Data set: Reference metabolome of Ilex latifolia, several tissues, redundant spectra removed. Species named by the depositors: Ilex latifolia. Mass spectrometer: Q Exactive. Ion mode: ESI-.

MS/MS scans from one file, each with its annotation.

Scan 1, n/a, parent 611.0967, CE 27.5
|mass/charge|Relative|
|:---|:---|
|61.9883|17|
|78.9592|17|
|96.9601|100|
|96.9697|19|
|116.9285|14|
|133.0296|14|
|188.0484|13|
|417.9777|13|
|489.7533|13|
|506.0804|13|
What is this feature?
Not annotated.

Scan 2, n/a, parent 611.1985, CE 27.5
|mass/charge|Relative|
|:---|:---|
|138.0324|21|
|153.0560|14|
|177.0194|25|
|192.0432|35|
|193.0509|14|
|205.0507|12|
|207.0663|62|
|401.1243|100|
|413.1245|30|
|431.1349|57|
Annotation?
C28H35O15-; most likely C28H36O15 as [M-H]-. No structure assigned.
Peaks: 138.0324 C7H6O3-•; 153.0560 C8H9O3-; 177.0194 C9H5O4-; 192.0432 C10H8O4-•; 193.0509 C10H9O4-; 205.0507 C11H9O4-; 207.0663 C11H11O4-; 401.1243 C21H21O8-; 413.1245 C22H21O8-; 431.1349 C22H23O9-

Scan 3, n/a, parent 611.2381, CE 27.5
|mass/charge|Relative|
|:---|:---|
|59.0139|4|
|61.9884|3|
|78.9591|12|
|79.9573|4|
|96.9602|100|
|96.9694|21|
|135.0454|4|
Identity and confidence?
No annotation.
